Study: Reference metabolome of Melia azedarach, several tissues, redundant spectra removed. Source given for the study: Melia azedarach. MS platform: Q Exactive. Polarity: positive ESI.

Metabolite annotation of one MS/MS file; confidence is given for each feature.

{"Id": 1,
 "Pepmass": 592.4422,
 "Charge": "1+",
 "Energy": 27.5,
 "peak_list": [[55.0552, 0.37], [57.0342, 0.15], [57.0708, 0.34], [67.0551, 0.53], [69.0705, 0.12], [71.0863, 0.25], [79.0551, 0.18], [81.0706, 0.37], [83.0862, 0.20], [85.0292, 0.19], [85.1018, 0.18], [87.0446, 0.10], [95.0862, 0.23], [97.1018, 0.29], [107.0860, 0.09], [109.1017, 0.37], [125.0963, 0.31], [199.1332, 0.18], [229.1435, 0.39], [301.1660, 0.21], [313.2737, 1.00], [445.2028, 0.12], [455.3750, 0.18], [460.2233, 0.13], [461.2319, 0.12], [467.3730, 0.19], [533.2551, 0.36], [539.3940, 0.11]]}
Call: Likely formula C31H58O9 ([M+NH4]+, ion C31H62NO9+).
Peaks: 55.0552: C4H7+; 57.0342: C3H5O+; 57.0708: C4H9+; 67.0551: C5H7+; 69.0705: C5H9+; 71.0863: C5H11+; 79.0551: C6H7+; 81.0706: C6H9+; 83.0862: C6H11+; 85.0292: C4H5O2+; 85.1018: C6H13+; 87.0446: C4H7O2+; 95.0862: C7H11+; 97.1018: C7H13+; 107.0860: C8H11+; 109.1017: C8H13+; 125.0963: C8H13O+; 199.1332: C11H19O3+; 229.1435: C12H21O4+; 301.1660: C15H25O6+; 313.2737: C19H37O3+; 455.3750: C27H51O5+ (loss of C4H11NO4); 467.3730: C28H51O5+ (loss of C3H11NO4); 539.3940: C31H55O7+ (loss of 2 H2O + NH3)

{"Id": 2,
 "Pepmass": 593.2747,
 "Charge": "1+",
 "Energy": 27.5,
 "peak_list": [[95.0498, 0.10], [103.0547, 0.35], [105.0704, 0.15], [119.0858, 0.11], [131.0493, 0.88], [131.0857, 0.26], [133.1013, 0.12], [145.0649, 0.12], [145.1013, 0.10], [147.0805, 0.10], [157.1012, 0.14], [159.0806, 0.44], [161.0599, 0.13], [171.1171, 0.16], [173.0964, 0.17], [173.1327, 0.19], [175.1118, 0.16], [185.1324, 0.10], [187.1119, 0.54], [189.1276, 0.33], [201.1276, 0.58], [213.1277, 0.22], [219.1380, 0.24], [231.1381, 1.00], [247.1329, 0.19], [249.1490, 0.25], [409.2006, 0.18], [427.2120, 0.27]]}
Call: Ion formula C34H41O9+; adduct and structure open.
Peaks: 95.0498: C6H7O+; 103.0547: C8H7+; 105.0704: C8H9+; 119.0858: C9H11+; 131.0493: C9H7O+; 131.0857: C10H11+; 133.1013: C10H13+; 145.0649: C10H9O+; 145.1013: C11H13+; 147.0805: C10H11O+; 157.1012: C12H13+; 159.0806: C11H11O+; 161.0599: C10H9O2+; 171.1171: C13H15+; 173.0964: C12H13O+; 173.1327: C13H17+; 175.1118: C12H15O+; 185.1324: C14H17+; 187.1119: C13H15O+; 189.1276: C13H17O+; 201.1276: C14H17O+; 213.1277: C15H17O+; 219.1380: C14H19O2+; 231.1381: C15H19O2+; 247.1329: C15H19O3+; 249.1490: C15H21O3+; 427.2120: C25H31O6+ (loss of C9H10O3)

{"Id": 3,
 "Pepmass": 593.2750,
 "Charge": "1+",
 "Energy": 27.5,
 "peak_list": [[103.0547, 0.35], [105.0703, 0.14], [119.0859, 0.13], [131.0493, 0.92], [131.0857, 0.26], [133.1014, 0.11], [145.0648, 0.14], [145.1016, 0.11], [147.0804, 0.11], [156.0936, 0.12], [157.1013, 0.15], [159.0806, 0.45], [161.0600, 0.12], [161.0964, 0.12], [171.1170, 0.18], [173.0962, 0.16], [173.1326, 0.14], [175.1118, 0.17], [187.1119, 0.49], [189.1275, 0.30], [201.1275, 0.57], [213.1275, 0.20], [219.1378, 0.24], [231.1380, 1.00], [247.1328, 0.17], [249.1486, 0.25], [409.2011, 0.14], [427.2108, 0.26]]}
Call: Ion formula C34H41O9+; adduct and structure open.
Peaks: 103.0547: C8H7+; 105.0703: C8H9+; 119.0859: C9H11+; 131.0493: C9H7O+; 131.0857: C10H11+; 133.1014: C10H13+; 145.0648: C10H9O+; 145.1016: C11H13+; 147.0804: C10H11O+; 156.0936: C12H12+•; 157.1013: C12H13+; 159.0806: C11H11O+; 161.0600: C10H9O2+; 161.0964: C11H13O+; 171.1170: C13H15+; 173.0962: C12H13O+; 173.1326: C13H17+; 175.1118: C12H15O+; 187.1119: C13H15O+; 189.1275: C13H17O+; 201.1275: C14H17O+; 213.1275: C15H17O+; 219.1378: C14H19O2+; 231.1380: C15H19O2+; 247.1328: C15H19O3+; 249.1486: C15H21O3+; 409.2011: C25H29O5+ (loss of C9H12O4)

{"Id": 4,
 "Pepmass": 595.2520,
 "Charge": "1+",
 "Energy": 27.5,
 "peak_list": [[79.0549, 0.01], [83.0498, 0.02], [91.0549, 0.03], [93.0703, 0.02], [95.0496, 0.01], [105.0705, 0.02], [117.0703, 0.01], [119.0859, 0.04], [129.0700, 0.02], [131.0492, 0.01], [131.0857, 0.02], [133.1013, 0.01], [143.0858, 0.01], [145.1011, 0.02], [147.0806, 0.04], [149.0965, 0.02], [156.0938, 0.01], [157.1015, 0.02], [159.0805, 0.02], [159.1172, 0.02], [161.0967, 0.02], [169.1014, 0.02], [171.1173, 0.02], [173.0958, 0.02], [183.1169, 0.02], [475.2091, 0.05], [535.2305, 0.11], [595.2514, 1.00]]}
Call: Ion formula C31H40NaO10+; adduct and structure open.
Peaks: 79.0549: C6H7+; 83.0498: C5H7O+; 91.0549: C7H7+; 93.0703: C7H9+; 95.0496: C6H7O+; 105.0705: C8H9+; 117.0703: C9H9+; 119.0859: C9H11+; 129.0700: C10H9+; 131.0492: C9H7O+; 131.0857: C10H11+; 133.1013: C10H13+; 143.0858: C11H11+; 145.1011: C11H13+; 147.0806: C10H11O+; 149.0965: C10H13O+; 156.0938: C12H12+•; 157.1015: C12H13+; 159.0805: C11H11O+; 159.1172: C12H15+; 161.0967: C11H13O+; 169.1014: C13H13+; 171.1173: C13H15+; 173.0958: C12H13O+; 183.1169: C14H15+; 475.2091: C27H32NaO6+ (loss of C4H8O4); 535.2305: C29H36NaO8+ (loss of C2H4O2); 595.2514: C31H40NaO10+ precursor

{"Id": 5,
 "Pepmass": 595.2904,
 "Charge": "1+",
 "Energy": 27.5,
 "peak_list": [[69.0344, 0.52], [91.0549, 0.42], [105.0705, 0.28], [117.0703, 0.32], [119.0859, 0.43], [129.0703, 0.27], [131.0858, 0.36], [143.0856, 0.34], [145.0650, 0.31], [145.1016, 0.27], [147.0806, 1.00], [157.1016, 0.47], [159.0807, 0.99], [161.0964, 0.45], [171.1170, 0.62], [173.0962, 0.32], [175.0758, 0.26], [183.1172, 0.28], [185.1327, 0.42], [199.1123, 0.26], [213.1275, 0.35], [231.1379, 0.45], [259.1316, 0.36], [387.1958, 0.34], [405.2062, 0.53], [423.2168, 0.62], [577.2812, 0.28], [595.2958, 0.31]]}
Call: Ion formula probably C34H43O9+.
Peaks: 69.0344: C4H5O+; 91.0549: C7H7+; 105.0705: C8H9+; 117.0703: C9H9+; 119.0859: C9H11+; 129.0703: C10H9+; 131.0858: C10H11+; 143.0856: C11H11+; 145.0650: C10H9O+; 145.1016: C11H13+; 147.0806: C10H11O+; 157.1016: C12H13+; 159.0807: C11H11O+; 161.0964: C11H13O+; 171.1170: C13H15+; 173.0962: C12H13O+; 175.0758: C11H11O2+; 183.1172: C14H15+; 185.1327: C14H17+; 199.1123: C14H15O+; 213.1275: C15H17O+; 231.1379: C15H19O2+; 387.1958: C26H27O3+; 405.2062: C26H29O4+ (loss of C8H14O5); 423.2168: C26H31O5+ (loss of C8H12O4); 577.2812: C34H41O8+ (loss of H2O); 595.2958: C34H43O9+ precursor
